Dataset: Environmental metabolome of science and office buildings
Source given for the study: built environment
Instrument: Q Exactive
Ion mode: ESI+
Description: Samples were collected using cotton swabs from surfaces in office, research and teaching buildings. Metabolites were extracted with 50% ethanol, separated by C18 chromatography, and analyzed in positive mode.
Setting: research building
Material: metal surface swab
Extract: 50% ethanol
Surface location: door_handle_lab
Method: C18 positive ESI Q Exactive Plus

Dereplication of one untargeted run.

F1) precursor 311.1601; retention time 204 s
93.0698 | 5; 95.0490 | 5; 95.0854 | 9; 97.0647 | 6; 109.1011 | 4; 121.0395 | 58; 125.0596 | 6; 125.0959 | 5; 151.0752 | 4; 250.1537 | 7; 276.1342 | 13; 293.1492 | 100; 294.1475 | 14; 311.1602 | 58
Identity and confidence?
Ion formula probably C15H23N2O5+. Another ion of the same compound would help confirm this.

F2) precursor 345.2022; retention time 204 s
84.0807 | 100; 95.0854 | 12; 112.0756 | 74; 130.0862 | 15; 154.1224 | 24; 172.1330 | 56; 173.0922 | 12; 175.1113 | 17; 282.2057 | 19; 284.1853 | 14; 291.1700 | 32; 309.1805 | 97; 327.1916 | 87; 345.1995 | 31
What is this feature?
Main product ions: 309.1805 C16H25N2O4+, 84.0807 C5H10N+. Ion formula probably C16H29N2O6+.

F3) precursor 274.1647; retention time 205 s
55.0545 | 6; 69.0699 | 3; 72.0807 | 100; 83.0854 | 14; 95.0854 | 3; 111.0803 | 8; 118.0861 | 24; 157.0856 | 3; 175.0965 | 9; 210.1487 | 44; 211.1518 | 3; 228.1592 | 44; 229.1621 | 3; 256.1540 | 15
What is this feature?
Peaks explained: 256.1540 C13H22NO4+, 228.1592 C12H22NO3+, 210.1487 C12H20NO2+, 118.0861 C5H12NO2+, 83.0854 C6H11+, 72.0807 C4H10N+. Likely formula C13H23NO5 ([M+H]+, ion C13H24NO5+).
Chance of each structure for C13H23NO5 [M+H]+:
- 0.15 CC(C)C(NC(=O)CCCCCCC(=O)O)C(=O)O (in silico)
- 0.85 something else

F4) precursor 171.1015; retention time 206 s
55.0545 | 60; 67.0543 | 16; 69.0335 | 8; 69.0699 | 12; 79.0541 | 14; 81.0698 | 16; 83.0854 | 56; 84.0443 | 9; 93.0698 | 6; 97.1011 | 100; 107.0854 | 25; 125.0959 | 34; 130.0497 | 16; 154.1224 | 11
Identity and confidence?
Fragments: 125.0959 C8H13O+, 107.0854 C8H11+, 97.1011 C7H13+, 83.0854 C6H11+, 81.0698 C6H9+, 55.0545 C4H7+. The ion is C9H15O3+. Class: Lactones.

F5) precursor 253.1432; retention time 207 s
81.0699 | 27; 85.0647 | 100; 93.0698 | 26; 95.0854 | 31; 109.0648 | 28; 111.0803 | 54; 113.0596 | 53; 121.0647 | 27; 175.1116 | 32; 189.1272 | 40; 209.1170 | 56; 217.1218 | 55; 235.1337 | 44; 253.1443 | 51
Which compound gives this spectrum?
Fragments: 217.1218 C14H17O2+, 209.1170 C12H17O3+, 189.1272 C13H17O+, 113.0596 C6H9O2+, 111.0803 C7H11O+, 85.0647 C5H9O+. Ion C14H21O4+; neutral C14H20O4, RDBE 5; structure open.

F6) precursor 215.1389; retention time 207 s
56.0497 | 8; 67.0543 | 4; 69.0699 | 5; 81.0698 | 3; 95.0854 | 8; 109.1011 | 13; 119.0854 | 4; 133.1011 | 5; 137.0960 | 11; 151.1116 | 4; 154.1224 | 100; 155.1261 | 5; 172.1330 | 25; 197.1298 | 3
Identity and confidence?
Main product ions: 172.1330 C9H18NO2+, 154.1224 C9H16NO+, 137.0960 C9H13O+, 109.1011 C8H13+. Likely formula C10H18N2O3 ([M+H]+, ion C10H19N2O3+).
Chance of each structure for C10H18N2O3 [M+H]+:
- 0.38 Dethiobiotin, CC1NC(=O)NC1CCCCCC(=O)O
- 0.04 2-[1-[(carbamoylamino)methyl]cyclohexyl]acetic acid, NC(=O)NCC1(CC(=O)O)CCCCC1
- 0.58 something else

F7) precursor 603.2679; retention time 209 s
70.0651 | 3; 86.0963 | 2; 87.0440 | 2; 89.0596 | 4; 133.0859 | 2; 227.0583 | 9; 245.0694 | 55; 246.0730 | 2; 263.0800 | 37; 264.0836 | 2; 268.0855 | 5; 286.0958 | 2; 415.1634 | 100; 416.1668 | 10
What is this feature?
Not annotated.

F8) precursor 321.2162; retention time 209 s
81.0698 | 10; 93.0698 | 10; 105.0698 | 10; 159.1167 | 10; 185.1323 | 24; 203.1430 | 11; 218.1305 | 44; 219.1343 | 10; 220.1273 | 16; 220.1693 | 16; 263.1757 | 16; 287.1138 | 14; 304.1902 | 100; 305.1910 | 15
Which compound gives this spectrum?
Main product ions: 304.1902 C18H26NO3+, 185.1323 C14H17+. Best formula C18H28N2O3 as [M+H]+; not identified further.

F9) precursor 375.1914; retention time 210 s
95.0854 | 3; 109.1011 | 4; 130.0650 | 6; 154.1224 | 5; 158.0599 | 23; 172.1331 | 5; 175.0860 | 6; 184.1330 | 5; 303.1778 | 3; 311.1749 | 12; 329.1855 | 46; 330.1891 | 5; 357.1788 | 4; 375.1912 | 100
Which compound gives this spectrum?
Main product ions: 329.1855 C19H25N2O3+, 311.1749 C19H23N2O2+, 158.0599 C10H8NO+, 130.0650 C9H8N+. Likely formula C20H26N2O5 ([M+H]+, ion C20H27N2O5+).

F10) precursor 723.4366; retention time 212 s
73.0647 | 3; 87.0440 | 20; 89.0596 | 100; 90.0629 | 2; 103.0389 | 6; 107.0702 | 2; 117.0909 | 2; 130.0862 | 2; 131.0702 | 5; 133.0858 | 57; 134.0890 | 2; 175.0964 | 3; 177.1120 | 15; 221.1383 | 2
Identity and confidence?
Fragments: 133.0858 C6H13O3+, 89.0596 C4H9O2+. Best structure, with high confidence: HO-PEG16-OH, OCCOCCOCCOCCOCCOCCOCCOCCOCCOCCOCCOCCOCCOCCOCCOCCO (C32H66O17, [M+H]+). Class: Organooxygen compounds.
Chance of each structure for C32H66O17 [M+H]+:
- 0.95 HO-PEG16-OH, OCCOCCOCCOCCOCCOCCOCCOCCOCCOCCOCCOCCOCCOCCOCCOCCO
- 0.05 something else

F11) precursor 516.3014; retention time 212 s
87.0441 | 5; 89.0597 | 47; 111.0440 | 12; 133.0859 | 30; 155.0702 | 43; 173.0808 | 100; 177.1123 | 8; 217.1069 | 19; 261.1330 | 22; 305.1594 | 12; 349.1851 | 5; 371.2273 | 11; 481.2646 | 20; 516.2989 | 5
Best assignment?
Fragment formulas: 173.0808 C8H13O4+, 155.0702 C8H11O3+, 89.0597 C4H9O2+. Likely formula C22H42O12 ([M+NH4]+, ion C22H46NO12+).
Chance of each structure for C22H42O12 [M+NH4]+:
- 0.30 O=C(O)CCCCC(=O)OCCOCCOCCOCCOCCOCCOCCOCCO
- 0.70 something else

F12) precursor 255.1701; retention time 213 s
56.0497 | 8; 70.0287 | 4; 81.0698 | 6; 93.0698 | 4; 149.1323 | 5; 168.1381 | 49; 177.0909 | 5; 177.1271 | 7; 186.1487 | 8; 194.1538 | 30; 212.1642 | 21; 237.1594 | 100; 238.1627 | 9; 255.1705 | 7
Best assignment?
Fragment formulas: 237.1594 C13H21N2O2+, 168.1381 C10H18NO+. The ion is C13H23N2O3+.

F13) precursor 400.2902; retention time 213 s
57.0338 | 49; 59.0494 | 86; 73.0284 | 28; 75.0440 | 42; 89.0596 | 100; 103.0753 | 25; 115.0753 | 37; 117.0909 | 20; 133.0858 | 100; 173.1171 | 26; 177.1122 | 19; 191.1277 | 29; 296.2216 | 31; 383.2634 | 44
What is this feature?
Fragments: 133.0858 C6H13O3+, 89.0596 C4H9O2+. The ion is C18H42NO8+. Class: Organooxygen compounds.

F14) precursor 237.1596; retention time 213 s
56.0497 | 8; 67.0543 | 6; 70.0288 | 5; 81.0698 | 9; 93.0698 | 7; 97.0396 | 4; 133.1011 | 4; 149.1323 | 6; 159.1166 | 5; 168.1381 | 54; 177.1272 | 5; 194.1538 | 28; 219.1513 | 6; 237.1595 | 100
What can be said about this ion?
The ion is C13H21N2O2+. Possibly an in-source product of F12.

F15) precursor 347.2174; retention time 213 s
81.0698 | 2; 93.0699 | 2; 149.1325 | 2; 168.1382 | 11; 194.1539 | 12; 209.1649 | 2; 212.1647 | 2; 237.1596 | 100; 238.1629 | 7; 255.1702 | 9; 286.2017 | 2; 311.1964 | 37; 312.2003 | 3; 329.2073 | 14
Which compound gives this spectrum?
Likely formula C16H30N2O6 ([M+H]+, ion C16H31N2O6+).

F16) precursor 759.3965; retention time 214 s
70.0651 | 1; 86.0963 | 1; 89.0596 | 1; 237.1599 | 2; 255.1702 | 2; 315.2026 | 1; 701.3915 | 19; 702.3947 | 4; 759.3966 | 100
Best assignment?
Not annotated.

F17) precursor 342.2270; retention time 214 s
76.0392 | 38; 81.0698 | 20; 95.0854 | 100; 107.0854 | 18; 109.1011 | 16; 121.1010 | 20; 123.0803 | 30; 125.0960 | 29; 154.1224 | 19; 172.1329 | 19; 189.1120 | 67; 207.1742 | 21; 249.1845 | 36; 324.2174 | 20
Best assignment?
Likely formula C18H31NO5 ([M+H]+, ion C18H32NO5+). Class: Carboxylic acids and derivatives.

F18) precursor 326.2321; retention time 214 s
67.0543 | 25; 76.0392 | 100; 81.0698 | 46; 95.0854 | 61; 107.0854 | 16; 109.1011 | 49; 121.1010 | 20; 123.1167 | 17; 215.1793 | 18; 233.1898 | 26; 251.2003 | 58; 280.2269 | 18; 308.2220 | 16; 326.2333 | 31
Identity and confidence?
Main product ions: 95.0854 C7H11+, 76.0392 C2H6NO2+. The ion is C18H32NO4+. Class: Carboxylic acids and derivatives.

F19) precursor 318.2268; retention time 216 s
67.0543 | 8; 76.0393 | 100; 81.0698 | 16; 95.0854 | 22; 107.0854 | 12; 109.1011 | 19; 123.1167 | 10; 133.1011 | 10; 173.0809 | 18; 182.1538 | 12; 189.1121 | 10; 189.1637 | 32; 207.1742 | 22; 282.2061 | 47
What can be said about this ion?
Peaks explained: 282.2061 C16H28NO3+, 207.1742 C14H23O+, 189.1637 C14H21+, 76.0393 C2H6NO2+. Likely formula C16H31NO5 ([M+H]+, ion C16H32NO5+). Class: Carboxylic acids and derivatives.

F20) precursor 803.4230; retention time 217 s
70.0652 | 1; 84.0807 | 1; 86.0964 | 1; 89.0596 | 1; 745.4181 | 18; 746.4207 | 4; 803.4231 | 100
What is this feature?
No confident match or formula.

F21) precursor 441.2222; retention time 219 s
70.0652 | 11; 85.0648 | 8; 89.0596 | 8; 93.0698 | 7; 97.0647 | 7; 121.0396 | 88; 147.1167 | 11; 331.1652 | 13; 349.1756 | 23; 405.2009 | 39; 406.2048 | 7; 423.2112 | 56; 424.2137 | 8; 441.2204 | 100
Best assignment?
Fragments: 423.2112 C21H31N2O7+, 405.2009 C21H29N2O6+, 121.0396 C6H5N2O+. Ion formula probably C21H33N2O8+.

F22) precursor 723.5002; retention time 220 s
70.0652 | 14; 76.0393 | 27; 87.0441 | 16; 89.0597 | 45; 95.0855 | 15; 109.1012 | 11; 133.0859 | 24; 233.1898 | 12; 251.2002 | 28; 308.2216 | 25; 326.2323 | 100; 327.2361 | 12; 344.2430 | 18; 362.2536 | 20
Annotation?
Main product ions: 326.2323 C18H32NO4+, 308.2216 C18H30NO3+, 251.2002 C16H27O2+, 133.0859 C6H13O3+, 89.0597 C4H9O2+, 76.0393 C2H6NO2+. The ion is C36H71N2O12+.
Chance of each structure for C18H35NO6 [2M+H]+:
- 0.13 O=C(O)CNC(=O)CCCCCCCC(O)C(O)CCCCCCO (in silico)
- 0.87 something else

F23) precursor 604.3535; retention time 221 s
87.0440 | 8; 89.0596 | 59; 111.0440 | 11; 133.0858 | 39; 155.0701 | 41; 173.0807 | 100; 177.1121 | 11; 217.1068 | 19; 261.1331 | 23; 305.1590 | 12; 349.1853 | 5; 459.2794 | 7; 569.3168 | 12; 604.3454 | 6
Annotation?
Likely formula C26H50O14 ([M+NH4]+, ion C26H54NO14+).
Chance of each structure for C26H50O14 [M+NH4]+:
- 0.43 O=C(O)CCCCC(=O)OCCOCCOCCOCCOCCOCCOCCOCCOCCOCCO
- 0.57 something else

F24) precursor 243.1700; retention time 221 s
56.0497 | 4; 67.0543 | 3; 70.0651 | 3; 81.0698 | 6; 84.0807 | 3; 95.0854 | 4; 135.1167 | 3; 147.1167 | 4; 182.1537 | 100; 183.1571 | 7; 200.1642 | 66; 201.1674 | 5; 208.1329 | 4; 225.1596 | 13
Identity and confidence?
Peaks explained: 225.1596 C12H21N2O2+, 200.1642 C11H22NO2+, 182.1537 C11H20NO+. Likely formula C12H22N2O3 ([M+H]+, ion C12H23N2O3+).

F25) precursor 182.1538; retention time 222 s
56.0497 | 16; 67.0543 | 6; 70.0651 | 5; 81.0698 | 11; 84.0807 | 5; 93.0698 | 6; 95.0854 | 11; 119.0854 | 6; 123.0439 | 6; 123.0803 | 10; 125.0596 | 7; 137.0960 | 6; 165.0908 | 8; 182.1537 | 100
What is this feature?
Assigned ions: 123.0803 C8H11O+, 95.0854 C7H11+, 81.0698 C6H9+, 56.0497 C3H6N+. The ion is C11H20NO+. May be an in-source fragment of F24.

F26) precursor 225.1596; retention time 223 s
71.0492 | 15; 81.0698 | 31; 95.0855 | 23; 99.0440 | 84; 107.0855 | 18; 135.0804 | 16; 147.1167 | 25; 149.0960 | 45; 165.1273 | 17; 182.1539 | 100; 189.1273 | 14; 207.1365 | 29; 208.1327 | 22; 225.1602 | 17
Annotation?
Assigned ions: 182.1539 C11H20NO+, 149.0960 C10H13O+, 147.1167 C11H15+, 99.0440 C5H7O2+, 95.0855 C7H11+, 81.0698 C6H9+. Ion formula probably C12H21N2O2+.

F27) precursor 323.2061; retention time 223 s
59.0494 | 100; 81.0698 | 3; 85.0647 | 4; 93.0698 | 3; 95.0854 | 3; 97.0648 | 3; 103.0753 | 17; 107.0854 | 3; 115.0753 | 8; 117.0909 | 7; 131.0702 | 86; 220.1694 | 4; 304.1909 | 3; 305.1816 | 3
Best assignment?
Main product ions: 131.0702 C6H11O3+, 117.0909 C6H13O2+, 115.0753 C6H11O2+, 59.0494 C3H7O+. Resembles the [M+H]+ spectrum of PPG (5) (CC(O)COC(C)COC(C)COC(C)COC(C)CO, m/z 309.2272); the precursor differs by +O -H2. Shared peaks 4, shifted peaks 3. That gives C15H30O7 ([M+H]+). The scaffold is a hypothesis.

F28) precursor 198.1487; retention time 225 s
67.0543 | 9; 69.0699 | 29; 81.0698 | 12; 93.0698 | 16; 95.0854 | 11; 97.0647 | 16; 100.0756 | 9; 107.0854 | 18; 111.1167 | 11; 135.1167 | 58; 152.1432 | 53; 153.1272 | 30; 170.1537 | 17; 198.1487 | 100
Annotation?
Fragment formulas: 170.1537 C10H20NO+, 153.1272 C10H17O+, 152.1432 C10H18N+, 135.1167 C10H15+, 107.0854 C8H11+, 69.0699 C5H9+. The ion is C11H20NO2+.

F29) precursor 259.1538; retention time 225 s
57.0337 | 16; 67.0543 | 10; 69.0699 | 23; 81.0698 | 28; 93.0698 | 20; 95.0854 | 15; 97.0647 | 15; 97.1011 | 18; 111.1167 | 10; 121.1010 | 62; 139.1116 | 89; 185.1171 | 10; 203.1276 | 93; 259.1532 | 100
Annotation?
Main product ions: 203.1276 C10H19O4+, 139.1116 C9H15O+. Ion formula probably C13H23O5+.
Chance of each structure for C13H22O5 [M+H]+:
- 0.25 10-(oxiran-2-ylmethoxy)-10-oxodecanoic acid, O=C(O)CCCCCCCCC(=O)OCC1CO1
- 0.75 something else

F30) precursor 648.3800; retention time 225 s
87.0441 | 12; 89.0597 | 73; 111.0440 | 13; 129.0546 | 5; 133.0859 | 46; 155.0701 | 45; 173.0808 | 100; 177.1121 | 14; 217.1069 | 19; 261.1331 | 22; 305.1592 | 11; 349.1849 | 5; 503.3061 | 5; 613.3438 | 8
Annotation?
Main product ions: 173.0808 C8H13O4+, 133.0859 C6H13O3+, 89.0597 C4H9O2+. Likely formula C28H54O15 ([M+NH4]+, ion C28H58NO15+).
Chance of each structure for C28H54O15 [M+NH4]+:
- 0.43 O=C(O)CCCCC(=O)OCCOCCOCCOCCOCCOCCOCCOCCOCCOCCOCCO
- 0.57 something else
